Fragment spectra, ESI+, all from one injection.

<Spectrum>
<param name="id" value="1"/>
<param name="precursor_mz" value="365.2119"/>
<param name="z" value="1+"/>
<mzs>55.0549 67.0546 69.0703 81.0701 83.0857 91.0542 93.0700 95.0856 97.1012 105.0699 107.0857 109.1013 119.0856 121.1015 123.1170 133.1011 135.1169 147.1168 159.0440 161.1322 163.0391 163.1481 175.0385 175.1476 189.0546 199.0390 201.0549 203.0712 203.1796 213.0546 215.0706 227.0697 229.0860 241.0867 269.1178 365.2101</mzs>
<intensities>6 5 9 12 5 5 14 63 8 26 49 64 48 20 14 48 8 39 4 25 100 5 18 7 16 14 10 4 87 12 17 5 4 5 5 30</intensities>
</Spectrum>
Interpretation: C24H30O4, seen as [M+H-H2O]+. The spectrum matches 7-[(6-hydroxy-5,5,8a-trimethyl-2-methylidene-3,4,4a,6,7,8-hexahydro-1H-naphthalen-1-yl)methoxy]chromen-2-one, C=C1CCC2C(C)(C)C(O)CCC2(C)C1COc1ccc2ccc(=O)oc2c1 (MSI level 2). Belongs to Coumarins and derivatives. tR 760 s.
Assigned peaks: 55.0549 C4H7+; 67.0546 C5H7+; 69.0703 C5H9+; 81.0701 C6H9+; 83.0857 C6H11+; 91.0542 C7H7+; 93.0700 C7H9+; 95.0856 C7H11+; 97.1012 C7H13+; 105.0699 C8H9+; 107.0857 C8H11+; 109.1013 C8H13+; 119.0856 C9H11+; 121.1015 C9H13+; 123.1170 C9H15+; 133.1011 C10H13+; 135.1169 C10H15+; 147.1168 C11H15+; 159.0440 C10H7O2+; 161.1322 C12H17+; 163.0391 C9H7O3+ (piece *Oc1ccc2ccc(=O)oc2c1); 163.1481 C12H19+; 175.0385 C10H7O3+ (piece *COc1ccc2ccc(=O)oc2c1); 175.1476 C13H19+; 189.0546 C11H9O3+; 199.0390 C12H7O3+; 201.0549 C12H9O3+; 203.0712 C12H11O3+; 203.1796 C15H23+; 213.0546 C13H9O3+; 215.0706 C13H11O3+; 227.0697 C14H11O3+; 229.0860 C14H13O3+; 241.0867 C15H13O3+; 269.1178 C17H17O3+ (C7H12 lost); 365.2101 precursor

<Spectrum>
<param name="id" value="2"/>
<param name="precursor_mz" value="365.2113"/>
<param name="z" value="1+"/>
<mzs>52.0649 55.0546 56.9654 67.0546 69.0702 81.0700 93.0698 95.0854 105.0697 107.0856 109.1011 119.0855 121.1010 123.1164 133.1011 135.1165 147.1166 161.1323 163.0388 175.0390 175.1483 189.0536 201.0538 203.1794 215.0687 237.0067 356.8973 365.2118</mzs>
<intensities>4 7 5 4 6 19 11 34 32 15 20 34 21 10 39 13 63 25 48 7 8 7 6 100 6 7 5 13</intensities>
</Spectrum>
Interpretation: The ion is C24H29O3+. Class: Coumarins and derivatives. tR 702 s.
Assigned peaks: 55.0546 C4H7+; 67.0546 C5H7+; 69.0702 C5H9+; 81.0700 C6H9+; 93.0698 C7H9+; 95.0854 C7H11+; 105.0697 C8H9+; 107.0856 C8H11+; 109.1011 C8H13+; 119.0855 C9H11+; 121.1010 C9H13+; 123.1164 C9H15+; 133.1011 C10H13+; 135.1165 C10H15+; 147.1166 C11H15+; 161.1323 C12H17+; 163.0388 C9H7O3+; 175.0390 C10H7O3+; 175.1483 C13H19+; 189.0536 C11H9O3+; 201.0538 C12H9O3+; 203.1794 C15H23+; 365.2118 precursor

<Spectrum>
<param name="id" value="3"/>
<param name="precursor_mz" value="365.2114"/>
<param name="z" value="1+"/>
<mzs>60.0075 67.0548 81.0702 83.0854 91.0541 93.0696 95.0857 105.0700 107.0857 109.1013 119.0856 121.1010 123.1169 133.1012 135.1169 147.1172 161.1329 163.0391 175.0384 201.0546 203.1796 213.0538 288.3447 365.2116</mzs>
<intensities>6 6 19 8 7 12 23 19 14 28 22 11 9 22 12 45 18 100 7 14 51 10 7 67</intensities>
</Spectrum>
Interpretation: The ion is C24H29O3+. Class: Coumarins and derivatives. tR 789 s.
Assigned peaks: 67.0548 C5H7+; 81.0702 C6H9+; 83.0854 C6H11+; 91.0541 C7H7+; 93.0696 C7H9+; 95.0857 C7H11+; 105.0700 C8H9+; 107.0857 C8H11+; 109.1013 C8H13+; 119.0856 C9H11+; 121.1010 C9H13+; 123.1169 C9H15+; 133.1012 C10H13+; 135.1169 C10H15+; 147.1172 C11H15+; 161.1329 C12H17+; 163.0391 C9H7O3+; 175.0384 C10H7O3+; 201.0546 C12H9O3+; 203.1796 C15H23+; 213.0538 C13H9O3+; 365.2116 precursor

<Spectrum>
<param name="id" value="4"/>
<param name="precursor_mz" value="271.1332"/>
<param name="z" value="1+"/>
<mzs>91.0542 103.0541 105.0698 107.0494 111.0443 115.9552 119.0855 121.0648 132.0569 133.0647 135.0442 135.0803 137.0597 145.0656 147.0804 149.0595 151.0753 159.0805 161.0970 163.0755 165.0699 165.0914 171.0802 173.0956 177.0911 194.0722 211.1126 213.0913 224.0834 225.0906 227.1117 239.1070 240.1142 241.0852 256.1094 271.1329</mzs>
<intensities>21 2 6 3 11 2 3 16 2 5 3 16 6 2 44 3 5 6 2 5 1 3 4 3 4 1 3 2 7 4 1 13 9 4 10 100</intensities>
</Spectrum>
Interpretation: [M+H]+, C17H18O3, COc1ccc(C=Cc2cc(OC)cc(OC)c2)cc1, E-Resveratrol trimethyl ether [level 2]. Compound class: Stilbenes. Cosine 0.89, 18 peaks. tR 734 s.
Assigned peaks: 91.0542 C7H7+ benzyl/tropylium; 105.0698 C8H9+; 111.0443 C6H7O2+; 119.0855 C9H11+; 121.0648 C8H9O+; 133.0647 C9H9O+ (piece *C=Cc1ccc(OC)cc1); 135.0803 C9H11O+ (piece *C=Cc1ccc(OC)cc1); 137.0597 C8H9O2+ (piece *c1cc(OC)cc(OC)c1); 147.0804 C10H11O+; 149.0595 C9H9O2+; 151.0753 C9H11O2+; 159.0805 C11H11O+; 163.0755 C10H11O2+ (piece *C=Cc1cc(OC)cc(OC)c1); 177.0911 C11H13O2+ (C6H6O lost); 224.0834 C15H12O2+•; 239.1070 C16H15O2+ (CH4O lost); 240.1142 C16H16O2+•; 256.1094 C16H16O3+•; 271.1329 precursor

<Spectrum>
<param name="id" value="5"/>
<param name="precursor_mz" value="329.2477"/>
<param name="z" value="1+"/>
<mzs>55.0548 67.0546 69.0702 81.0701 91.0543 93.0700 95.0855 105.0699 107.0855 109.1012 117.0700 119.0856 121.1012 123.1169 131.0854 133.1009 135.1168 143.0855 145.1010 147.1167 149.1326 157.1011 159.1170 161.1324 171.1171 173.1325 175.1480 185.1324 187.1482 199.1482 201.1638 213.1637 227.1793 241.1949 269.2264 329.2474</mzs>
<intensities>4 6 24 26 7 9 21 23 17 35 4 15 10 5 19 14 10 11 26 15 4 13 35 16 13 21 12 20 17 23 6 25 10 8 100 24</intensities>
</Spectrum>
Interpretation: The ion is C22H33O2+. tR 813 s.
Assigned peaks: 67.0546 C5H7+; 69.0702 C5H9+; 81.0701 C6H9+; 91.0543 C7H7+; 93.0700 C7H9+; 95.0855 C7H11+; 105.0699 C8H9+; 107.0855 C8H11+; 109.1012 C8H13+; 117.0700 C9H9+; 119.0856 C9H11+; 121.1012 C9H13+; 123.1169 C9H15+; 131.0854 C10H11+; 133.1009 C10H13+; 135.1168 C10H15+; 143.0855 C11H11+; 145.1010 C11H13+; 147.1167 C11H15+; 149.1326 C11H17+; 157.1011 C12H13+; 159.1170 C12H15+; 161.1324 C12H17+; 171.1171 C13H15+; 173.1325 C13H17+; 175.1480 C13H19+; 185.1324 C14H17+; 187.1482 C14H19+; 199.1482 C15H19+; 201.1638 C15H21+; 213.1637 C16H21+; 227.1793 C17H23+; 241.1949 C18H25+ (C4H8O2 lost); 269.2264 C20H29+ (C2H4O2 lost); 329.2474 precursor

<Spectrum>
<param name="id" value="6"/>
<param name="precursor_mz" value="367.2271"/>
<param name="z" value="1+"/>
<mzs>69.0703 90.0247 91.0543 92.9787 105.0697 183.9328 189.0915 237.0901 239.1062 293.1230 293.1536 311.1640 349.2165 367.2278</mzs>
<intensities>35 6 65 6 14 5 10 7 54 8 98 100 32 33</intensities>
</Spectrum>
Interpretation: The ion is C24H31O3+. Class: Stilbenes. tR 721 s.
Assigned peaks: 69.0703 C5H9+; 91.0543 C7H7+; 105.0697 C8H9+; 189.0915 C12H13O2+; 237.0901 C16H13O2+; 239.1062 C16H15O2+; 293.1536 C20H21O2+ (C4H10O lost); 311.1640 C20H23O3+ (C4H8 lost); 349.2165 C24H29O2+ (H2O lost); 367.2278 precursor

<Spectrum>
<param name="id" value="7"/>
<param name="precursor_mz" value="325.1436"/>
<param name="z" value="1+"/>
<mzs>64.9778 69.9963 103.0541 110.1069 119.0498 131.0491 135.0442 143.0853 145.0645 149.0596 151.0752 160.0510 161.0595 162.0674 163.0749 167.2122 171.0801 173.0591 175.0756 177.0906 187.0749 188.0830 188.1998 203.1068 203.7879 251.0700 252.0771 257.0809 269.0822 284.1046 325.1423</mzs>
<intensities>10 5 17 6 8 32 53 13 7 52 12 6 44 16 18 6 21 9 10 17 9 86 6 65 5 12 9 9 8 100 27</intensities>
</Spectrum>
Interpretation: The ion is C20H21O4+. tR 820 s.
Assigned peaks: 103.0541 C8H7+; 119.0498 C8H7O+; 131.0491 C9H7O+; 135.0442 C8H7O2+; 143.0853 C11H11+; 145.0645 C10H9O+; 149.0596 C9H9O2+; 151.0752 C9H11O2+; 161.0595 C10H9O2+; 162.0674 C10H10O2+•; 163.0749 C10H11O2+; 171.0801 C12H11O+; 173.0591 C11H9O2+; 175.0756 C11H11O2+; 177.0906 C11H13O2+; 187.0749 C12H11O2+; 188.0830 C12H12O2+•; 203.1068 C13H15O2+; 251.0700 C16H11O3+ (C4H10O lost); 257.0809 C15H13O4+ (C5H8 lost); 284.1046 C17H16O4+•; 325.1423 precursor

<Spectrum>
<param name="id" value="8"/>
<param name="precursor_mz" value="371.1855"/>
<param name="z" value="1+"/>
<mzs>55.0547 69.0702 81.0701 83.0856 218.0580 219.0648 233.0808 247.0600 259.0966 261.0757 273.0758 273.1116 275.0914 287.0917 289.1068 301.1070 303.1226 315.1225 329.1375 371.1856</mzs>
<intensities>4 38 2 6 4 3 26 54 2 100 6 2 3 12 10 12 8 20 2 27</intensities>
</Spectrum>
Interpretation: Putatively Furaquinocin C (C22H26O5, [M+H]+): COC1=C(C)C(=O)c2c(cc(O)c3c2OC(C)C3(C)CCC=C(C)C)C1=O. Belongs to Organoheterocyclic compounds / Naphthofurans. tR 710 s.
Assigned peaks: 55.0547 C4H7+ (piece *C=C(C)C); 69.0702 C5H9+ (piece *CC=C(C)C); 81.0701 C6H9+; 83.0856 C6H11+ (piece *CCC=C(C)C); 219.0648 C12H11O4+; 233.0808 C13H13O4+; 247.0600 C13H11O5+; 259.0966 C15H15O4+; 261.0757 C14H13O5+; 273.0758 C15H13O5+ (C7H14 lost); 273.1116 C16H17O4+ (C6H10O lost); 275.0914 C15H15O5+ (C7H12 lost); 287.0917 C16H15O5+ (piece *C1(C)c2c(O)cc3c(c2OC1C)C(=O)C(C)=C(OC)C3=O); 289.1068 C16H17O5+ (piece *C1(C)c2c(O)cc3c(c2OC1C)C(=O)C(C)=C(OC)C3=O); 301.1070 C17H17O5+ (piece *CC1(C)c2c(O)cc3c(c2OC1C)C(=O)C(C)=C(OC)C3=O); 303.1226 C17H19O5+ (piece *CC1(C)c2c(O)cc3c(c2OC1C)C(=O)C(C)=C(OC)C3=O); 315.1225 C18H19O5+ (piece *CCC1(C)c2c(O)cc3c(c2OC1C)C(=O)C(C)=C(OC)C3=O); 329.1375 C19H21O5+ (C3H6 lost); 371.1856 precursor

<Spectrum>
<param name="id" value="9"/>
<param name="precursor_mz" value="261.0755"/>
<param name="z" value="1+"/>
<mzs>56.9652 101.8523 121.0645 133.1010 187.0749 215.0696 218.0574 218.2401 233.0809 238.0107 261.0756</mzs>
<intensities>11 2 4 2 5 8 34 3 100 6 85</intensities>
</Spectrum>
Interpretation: The ion is C14H13O5+. tR 706 s.
Assigned peaks: 187.0749 C12H11O2+ (C2H2O3 lost); 215.0696 C13H11O3+ (CH2O2 lost); 218.0574 C12H10O4+•; 233.0809 C13H13O4+ (CO lost); 261.0756 precursor

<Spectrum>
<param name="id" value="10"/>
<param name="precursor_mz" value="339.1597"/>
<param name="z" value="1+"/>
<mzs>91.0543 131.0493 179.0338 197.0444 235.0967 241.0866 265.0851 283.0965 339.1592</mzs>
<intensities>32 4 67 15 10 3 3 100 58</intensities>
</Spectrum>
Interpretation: The ion is C21H23O4+. tR 718 s.
Assigned peaks: 91.0543 C7H7+; 179.0338 C9H7O4+; 235.0967 C13H15O4+; 283.0965 C17H15O4+ (C4H8 lost); 339.1592 precursor

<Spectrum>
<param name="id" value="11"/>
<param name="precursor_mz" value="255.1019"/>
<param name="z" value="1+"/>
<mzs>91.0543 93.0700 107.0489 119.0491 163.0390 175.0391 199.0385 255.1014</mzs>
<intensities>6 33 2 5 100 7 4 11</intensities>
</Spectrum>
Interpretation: The ion is C16H15O3+. Class: Coumarins and derivatives. tR 756 s.
Assigned peaks: 91.0543 C7H7+; 93.0700 C7H9+; 119.0491 C8H7O+; 163.0390 C9H7O3+ (C7H8 lost); 175.0391 C10H7O3+ (C6H8 lost); 255.1014 precursor
Possible structures for C16H14O3 [M+H]+ (probability): 7-[(3E,5Z)-hepta-1,3,5-trien-3-yl]oxychromen-2-one, C=CC(=CC=CC)Oc1ccc2ccc(=O)oc2c1 0.07; O=c1ccc2ccc(OCC3=CCCC=C3)cc2o1 (in silico) 0.03; something else 0.90

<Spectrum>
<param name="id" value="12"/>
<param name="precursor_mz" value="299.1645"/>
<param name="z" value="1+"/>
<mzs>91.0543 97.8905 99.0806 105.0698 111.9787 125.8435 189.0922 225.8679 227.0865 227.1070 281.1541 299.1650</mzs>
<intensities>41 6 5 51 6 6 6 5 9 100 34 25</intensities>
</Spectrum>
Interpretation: The ion is C19H23O3+. Class: Stilbenes. tR 781 s.
Assigned peaks: 91.0543 C7H7+; 99.0806 C6H11O+; 105.0698 C8H9+; 227.1070 C15H15O2+ (C4H8O lost); 281.1541 C19H21O2+ (H2O lost); 299.1650 precursor

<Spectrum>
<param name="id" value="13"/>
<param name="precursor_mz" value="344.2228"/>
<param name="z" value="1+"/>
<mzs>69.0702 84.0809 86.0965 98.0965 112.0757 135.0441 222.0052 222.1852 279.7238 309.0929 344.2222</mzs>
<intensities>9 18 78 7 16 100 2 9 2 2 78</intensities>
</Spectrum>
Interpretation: Piperolein B, C21H29NO3, [M+H]+, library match (level 2). SMILES O=C(CCCCCCC=Cc1ccc2c(c1)OCO2)N1CCCCC1. Belongs to Organoheterocyclic compounds > Benzodioxoles. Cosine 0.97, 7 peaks. tR 784 s.
Assigned peaks: 69.0702 C5H9+; 84.0809 C5H10N+ tetrahydropyridinium (piperidine type); 86.0965 C5H12N+ (piece *N1CCCCC1); 98.0965 C6H12N+; 112.0757 C6H10NO+ (piece *C(=O)N1CCCCC1); 135.0441 C8H7O2+; 222.1852 C14H24NO+ (piece *C=CCCCCCCC(=O)N1CCCCC1); 344.2222 precursor

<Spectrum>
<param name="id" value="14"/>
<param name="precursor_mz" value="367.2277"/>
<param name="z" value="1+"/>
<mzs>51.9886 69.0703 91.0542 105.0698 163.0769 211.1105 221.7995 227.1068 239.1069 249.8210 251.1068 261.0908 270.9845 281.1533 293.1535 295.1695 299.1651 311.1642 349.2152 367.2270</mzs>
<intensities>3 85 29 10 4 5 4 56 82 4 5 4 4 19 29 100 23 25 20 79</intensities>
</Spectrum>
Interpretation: The ion is C24H31O3+. Class: Stilbenes. tR 777 s.
Assigned peaks: 69.0703 C5H9+; 91.0542 C7H7+; 105.0698 C8H9+; 227.1068 C15H15O2+; 239.1069 C16H15O2+; 251.1068 C17H15O2+; 281.1533 C19H21O2+ (C5H10O lost); 293.1535 C20H21O2+ (C4H10O lost); 295.1695 C20H23O2+ (C4H8O lost); 299.1651 C19H23O3+ (C5H8 lost); 311.1642 C20H23O3+ (C4H8 lost); 349.2152 C24H29O2+ (H2O lost); 367.2270 precursor

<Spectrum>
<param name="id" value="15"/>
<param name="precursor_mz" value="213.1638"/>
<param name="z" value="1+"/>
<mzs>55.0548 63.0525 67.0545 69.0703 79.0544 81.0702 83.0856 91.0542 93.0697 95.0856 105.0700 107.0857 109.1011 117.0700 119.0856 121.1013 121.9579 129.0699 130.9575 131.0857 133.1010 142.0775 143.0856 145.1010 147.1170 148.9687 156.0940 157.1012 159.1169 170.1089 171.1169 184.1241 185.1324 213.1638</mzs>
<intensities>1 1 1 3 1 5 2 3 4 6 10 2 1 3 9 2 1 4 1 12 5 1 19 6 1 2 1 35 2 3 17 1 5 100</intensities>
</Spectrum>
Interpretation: The ion is C16H21+. tR 815 s.
Assigned peaks: 69.0703 C5H9+; 79.0544 C6H7+; 81.0702 C6H9+; 83.0856 C6H11+; 91.0542 C7H7+; 93.0697 C7H9+; 95.0856 C7H11+; 105.0700 C8H9+; 107.0857 C8H11+; 117.0700 C9H9+ (C7H12 lost); 119.0856 C9H11+ (C7H10 lost); 121.1013 C9H13+ (C7H8 lost); 129.0699 C10H9+ (C6H12 lost); 131.0857 C10H11+ (C6H10 lost); 133.1010 C10H13+ (C6H8 lost); 143.0856 C11H11+ (C5H10 lost); 145.1010 C11H13+ (C5H8 lost); 157.1012 C12H13+ (C4H8 lost); 159.1169 C12H15+ (C4H6 lost); 171.1169 C13H15+ (C3H6 lost); 185.1324 C14H17+ (C2H4 lost); 213.1638 precursor

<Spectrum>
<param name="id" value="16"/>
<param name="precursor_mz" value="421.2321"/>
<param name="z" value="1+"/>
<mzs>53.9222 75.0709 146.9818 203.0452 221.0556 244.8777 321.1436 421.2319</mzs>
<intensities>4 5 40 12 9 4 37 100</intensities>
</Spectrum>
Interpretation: Likely formula C18H39O7P ([M+Na]+, ion C18H39NaO7P+). Class: Organic phosphoric acids and derivatives. tR 758 s.
Assigned peaks: 146.9818 C2H5NaO4P+; 203.0452 C6H13NaO4P+; 221.0556 C6H15NaO5P+; 321.1436 C12H27NaO6P+; 421.2319 precursor
Possible structures for C18H39O7P [M+Na]+ (probability): Tri(butoxyethyl)phosphate, CCCCOCCOP(=O)(OCCOCCCC)OCCOCCCC 0.17; something else 0.83

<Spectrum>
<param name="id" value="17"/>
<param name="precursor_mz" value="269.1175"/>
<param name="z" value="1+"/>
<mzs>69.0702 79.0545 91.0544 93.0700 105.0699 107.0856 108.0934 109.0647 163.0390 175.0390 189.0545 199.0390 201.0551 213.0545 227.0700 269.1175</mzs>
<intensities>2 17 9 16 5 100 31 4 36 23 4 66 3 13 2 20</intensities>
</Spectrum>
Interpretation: The ion is C17H17O3+. Class: Coumarins and derivatives. tR 755 s.
Assigned peaks: 79.0545 C6H7+; 91.0544 C7H7+; 93.0700 C7H9+; 105.0699 C8H9+; 107.0856 C8H11+; 163.0390 C9H7O3+; 175.0390 C10H7O3+ (C7H10 lost); 189.0545 C11H9O3+ (C6H8 lost); 199.0390 C12H7O3+ (C5H10 lost); 213.0545 C13H9O3+ (C4H8 lost); 269.1175 precursor

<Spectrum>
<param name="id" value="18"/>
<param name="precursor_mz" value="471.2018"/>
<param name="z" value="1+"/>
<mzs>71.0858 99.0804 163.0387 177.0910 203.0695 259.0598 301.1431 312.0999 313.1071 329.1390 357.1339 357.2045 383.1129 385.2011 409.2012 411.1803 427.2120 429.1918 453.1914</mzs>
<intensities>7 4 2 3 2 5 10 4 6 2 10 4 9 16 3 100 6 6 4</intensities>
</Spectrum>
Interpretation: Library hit: Physodic acid; C26H30O8; [M+H]+; CCCCCC(=O)Cc1cc(O)cc2c1C(=O)Oc1cc(O)c(C(=O)O)c(CCCCC)c1O2. Class: Depsides and depsidones. tR 719 s.
Assigned peaks: 71.0858 C5H11+ (piece *CCCCC); 99.0804 C6H11O+ (piece *C(=O)CCCCC); 163.0387 C9H7O3+; 177.0910 C11H13O2+; 203.0695 C12H11O3+; 259.0598 C14H11O5+; 301.1431 C18H21O4+; 313.1071 C18H17O5+; 329.1390 C19H21O5+; 357.1339 C20H21O6+; 383.1129 C21H19O7+ (C5H12O lost); 385.2011 C23H29O5+ (C3H2O3 lost); 409.2012 C25H29O5+ (CH2O3 lost); 411.1803 C24H27O6+ (C2H4O2 lost); 427.2120 C25H31O6+ (CO2 lost); 453.1914 C26H29O7+ (H2O lost)

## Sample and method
Acquired on: Q Exactive
Study design: A library of natural product samples arranged in multi-well plates was profiled by LC-MS/MS in positive mode on a Q Exactive for GNPS spectral library building. No treatment comparison is designed.
Preparation in this study: Natural product library plates analysed by LC-MS/MS, Q Exactive, positive ionisation mode.
Material: natural product library plate
Method: Q Exactive, positive mode
Data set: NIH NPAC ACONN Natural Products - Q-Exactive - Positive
Tags: Natural Products
